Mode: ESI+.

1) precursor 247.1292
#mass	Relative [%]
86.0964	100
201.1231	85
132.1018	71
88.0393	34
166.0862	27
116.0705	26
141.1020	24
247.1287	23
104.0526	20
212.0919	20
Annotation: Assigned ions: 201.1231 C9H17N2O3+, 166.0862 C9H12NO2+, 132.1018 C6H14NO2+, 116.0705 C5H10NO2+, 88.0393 C3H6NO2+, 86.0964 C5H12N+. Likely formula C10H18N2O5 ([M+H]+, ion C10H19N2O5+). Eluted at 0.6 min.
Ranked candidates for C10H18N2O5 [M+H]+: beta-Aspartylleucine, CC(C)CC(NC(=O)CC(N)C(=O)O)C(=O)O (43%) | Asp-Ile, CCC(C)C(NC(=O)C(N)CC(=O)O)C(=O)O (3%) | other (54%)

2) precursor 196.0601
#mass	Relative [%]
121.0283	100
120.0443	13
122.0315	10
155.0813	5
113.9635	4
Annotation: Peaks explained: 121.0283 C7H5O2+, 120.0443 C7H6NO+. Likely formula C9H9NO4 ([M+H]+, ion C9H10NO4+). Class: Benzene and substituted derivatives. Eluted at 0.6 min.
Ranked candidates for C9H9NO4 [M+H]+: Salicyluric acid, O=C(O)CNC(=O)c1ccccc1O (9%) | 4-Hydroxyhippuric acid, O=C(O)CNC(=O)c1ccc(O)cc1 (5%) | m-Hydroxyhippuric acid, O=C(O)CNC(=O)c1cccc(O)c1 (4%) | other (82%)

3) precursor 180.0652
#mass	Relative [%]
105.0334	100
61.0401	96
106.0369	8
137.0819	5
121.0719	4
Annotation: The ion is C9H10NO3+. Eluted at 0.7 min.

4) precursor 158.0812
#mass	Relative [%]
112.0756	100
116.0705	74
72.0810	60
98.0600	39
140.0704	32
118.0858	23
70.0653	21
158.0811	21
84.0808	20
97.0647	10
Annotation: Main product ions: 116.0705 C5H10NO2+, 112.0756 C6H10NO+, 98.0600 C5H8NO+, 72.0810 C4H10N+. The ion is C7H12NO3+. Eluted at 0.7 min.

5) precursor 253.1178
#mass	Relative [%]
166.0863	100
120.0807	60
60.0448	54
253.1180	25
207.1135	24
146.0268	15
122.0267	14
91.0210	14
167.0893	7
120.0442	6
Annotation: Fragment formulas: 207.1135 C11H15N2O2+, 166.0863 C9H12NO2+, 120.0807 C8H10N+, 60.0448 C2H6NO+. Ser-phe, NC(CO)C(=O)NC(Cc1ccccc1)C(=O)O or a close isomer (C12H16N2O4, [M+H]+). Class: Carboxylic acids and derivatives. Eluted at 0.7 min.
Ranked candidates for C12H16N2O4 [M+H]+: Ser-phe, NC(CO)C(=O)NC(Cc1ccccc1)C(=O)O (91%) | other (9%)

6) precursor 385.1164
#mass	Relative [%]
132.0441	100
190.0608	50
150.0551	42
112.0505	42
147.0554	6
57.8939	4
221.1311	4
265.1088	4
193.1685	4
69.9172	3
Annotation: Unassigned. Eluted at 0.8 min.

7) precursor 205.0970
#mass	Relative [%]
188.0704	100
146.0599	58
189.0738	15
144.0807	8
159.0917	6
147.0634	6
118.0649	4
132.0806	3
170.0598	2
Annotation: Assigned ions: 188.0704 C11H10NO2+, 159.0917 C10H11N2+, 146.0599 C9H8NO+, 144.0807 C10H10N+. [M+H]+, C11H12N2O2, NC(Cc1c[nH]c2ccccc12)C(=O)O, Tryptophan [level 2] Could also be O=C(O)CNCc1c[nH]c2ccccc12. Belongs to Organoheterocyclic compounds > Indoles and derivatives. Eluted at 0.8 min.

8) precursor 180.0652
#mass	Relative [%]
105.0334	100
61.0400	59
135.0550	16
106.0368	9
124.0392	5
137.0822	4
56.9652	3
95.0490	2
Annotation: Fragments: 124.0392 C6H6NO2+, 105.0334 C7H5O+. The ion is C9H10NO3+. Class: Benzene and substituted derivatives. Eluted at 0.9 min.

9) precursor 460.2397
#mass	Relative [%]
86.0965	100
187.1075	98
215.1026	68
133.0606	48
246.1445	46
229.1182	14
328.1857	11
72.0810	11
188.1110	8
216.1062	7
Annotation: Assigned ions: 246.1445 C10H20N3O4+, 229.1182 C10H17N2O4+, 215.1026 C9H15N2O4+, 187.1075 C8H15N2O3+, 133.0606 C4H9N2O3+, 86.0965 C5H12N+. Likely formula C19H33N5O8 ([M+H]+, ion C19H34N5O8+). Eluted at 1.0 min.

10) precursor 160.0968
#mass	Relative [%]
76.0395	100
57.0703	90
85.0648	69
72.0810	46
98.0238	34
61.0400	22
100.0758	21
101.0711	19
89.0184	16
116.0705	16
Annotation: Fragment formulas: 85.0648 C5H9O+, 76.0395 C2H6NO2+, 72.0810 C4H10N+, 57.0703 C4H9+. Likely formula C7H13NO3 ([M+H]+, ion C7H14NO3+). Class: Carboxylic acids and derivatives. Eluted at 1.0 min.
Ranked candidates for C7H13NO3 [M+H]+: Gly-C5:0, CCCCC(=O)NCC(=O)O (20%) | Isovalerylglycine, CC(C)CC(=O)NCC(=O)O (8%) | other (72%)

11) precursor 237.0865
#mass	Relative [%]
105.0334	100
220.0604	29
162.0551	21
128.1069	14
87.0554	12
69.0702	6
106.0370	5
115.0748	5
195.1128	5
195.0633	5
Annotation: Fragments: 220.0604 C11H10NO4+, 162.0551 C9H8NO2+, 105.0334 C7H5O+. Ion formula probably C11H13N2O4+. Eluted at 1.1 min.
Ranked candidates for C11H12N2O4 [M+H]+: 2-Benzoylamino-succinamic acid, NC(=O)CC(NC(=O)c1ccccc1)C(=O)O (21%) | 4-amino-3-benzamido-4-oxobutanoic acid, NC(=O)C(CC(=O)O)NC(=O)c1ccccc1 (9%) | O=C(O)CNC(=O)CNC(=O)c1ccccc1 (3%) | other (67%)

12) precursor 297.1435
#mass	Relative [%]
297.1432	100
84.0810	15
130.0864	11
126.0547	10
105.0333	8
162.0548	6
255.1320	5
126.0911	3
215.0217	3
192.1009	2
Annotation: Fragments: 130.0864 C6H12NO2+, 126.0547 C6H8NO2+, 84.0810 C5H10N+. Likely formula C14H20N2O5 ([M+H]+, ion C14H21N2O5+). Eluted at 1.2 min.
Ranked candidates: CC(=O)NC(CCCCn1ccc(=O)c(O)c1C)C(=O)O as [M+H]+ (in silico) (7%) | CC(=O)NC(CCCC[n+]1cc(O)cc(CO)c1)C(=O)O as [M]+ (6%) | CC(=O)NC(CCCCn1cc(O)c(=O)cc1C)C(=O)O as [M+H]+ (in silico) (5%) | other (82%)

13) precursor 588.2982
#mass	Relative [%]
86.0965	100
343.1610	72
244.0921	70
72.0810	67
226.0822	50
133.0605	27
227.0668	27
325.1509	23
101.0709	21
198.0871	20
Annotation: Fragments: 343.1610 C14H23N4O6+, 244.0921 C9H14N3O5+, 86.0965 C5H12N+. Likely formula C24H41N7O10 ([M+H]+, ion C24H42N7O10+). Class: Carboxylic acids and derivatives. Eluted at 1.2 min.

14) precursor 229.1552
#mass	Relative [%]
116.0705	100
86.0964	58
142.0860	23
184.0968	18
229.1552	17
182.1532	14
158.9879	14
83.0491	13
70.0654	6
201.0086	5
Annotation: Peaks explained: 184.0968 C9H14NO3+, 142.0860 C7H12NO2+, 116.0705 C5H10NO2+, 86.0964 C5H12N+, 83.0491 C5H7O+, 70.0654 C4H8N+. Likely formula C11H20N2O3 ([M+H]+, ion C11H21N2O3+). Eluted at 1.3 min.
Ranked candidates for C11H20N2O3 [M+H]+: H-Ile-Pro-OH, CCC(C)C(N)C(=O)N1CCCC1C(=O)O (27%) | Leucylproline, CC(C)CC(N)C(=O)N1CCCC1C(=O)O (17%) | other (56%)

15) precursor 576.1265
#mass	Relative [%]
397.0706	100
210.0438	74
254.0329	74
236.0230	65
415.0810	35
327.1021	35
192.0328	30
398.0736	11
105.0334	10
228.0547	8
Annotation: No annotation. Eluted at 1.5 min.

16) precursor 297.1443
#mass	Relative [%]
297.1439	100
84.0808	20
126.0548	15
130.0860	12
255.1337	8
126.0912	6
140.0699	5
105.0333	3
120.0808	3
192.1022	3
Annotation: Fragment formulas: 130.0860 C6H12NO2+, 126.0548 C6H8NO2+, 84.0808 C5H10N+. Likely formula C14H20N2O5 ([M+H]+, ion C14H21N2O5+). Eluted at 1.8 min.
Ranked candidates: CC(=O)NC(CCCCn1ccc(=O)c(O)c1C)C(=O)O as [M+H]+ (in silico) (7%) | CC(=O)NC(CCCC[n+]1cc(O)cc(CO)c1)C(=O)O as [M]+ (6%) | CC(=O)NC(CCCCn1cc(O)c(=O)cc1C)C(=O)O as [M+H]+ (in silico) (5%) | other (82%)

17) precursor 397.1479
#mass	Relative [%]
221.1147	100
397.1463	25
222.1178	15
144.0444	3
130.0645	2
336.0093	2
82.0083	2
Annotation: Unknown. Eluted at 2.1 min.

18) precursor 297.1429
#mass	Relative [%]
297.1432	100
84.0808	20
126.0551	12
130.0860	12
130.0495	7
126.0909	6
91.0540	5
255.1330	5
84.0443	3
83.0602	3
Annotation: Main product ions: 130.0860 C6H12NO2+, 130.0495 C5H8NO3+, 126.0909 C7H12NO+, 126.0551 C6H8NO2+, 91.0540 C7H7+, 84.0808 C5H10N+. Likely formula C14H20N2O5 ([M+H]+, ion C14H21N2O5+). Eluted at 2.3 min.
Ranked candidates: CC(=O)NC(CCCCn1ccc(=O)c(O)c1C)C(=O)O as [M+H]+ (in silico) (7%) | CC(=O)NC(CCCC[n+]1cc(O)cc(CO)c1)C(=O)O as [M]+ (6%) | CC(=O)NC(CCCCn1cc(O)c(=O)cc1C)C(=O)O as [M+H]+ (in silico) (5%) | other (82%)

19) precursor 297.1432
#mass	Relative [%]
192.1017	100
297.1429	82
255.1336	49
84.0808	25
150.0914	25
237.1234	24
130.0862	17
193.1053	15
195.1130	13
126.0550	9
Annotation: Fragment formulas: 255.1336 C12H19N2O4+, 192.1017 C11H14NO2+, 84.0808 C5H10N+. Likely formula C14H20N2O5 ([M+H]+, ion C14H21N2O5+). Eluted at 2.6 min.

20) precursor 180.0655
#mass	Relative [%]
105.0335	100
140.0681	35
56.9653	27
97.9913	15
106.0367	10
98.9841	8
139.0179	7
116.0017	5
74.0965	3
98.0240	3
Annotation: The ion is C9H10NO3+. Class: Benzene and substituted derivatives. Eluted at 3.4 min.

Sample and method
Organism or sample type: Rattus norvegicus
Acquired on: Q Exactive
Preparation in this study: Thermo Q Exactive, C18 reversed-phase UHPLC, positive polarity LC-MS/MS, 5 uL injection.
Sample: material: urine; method: C18 RP-UHPLC, Q Exactive, positive mode
Accession: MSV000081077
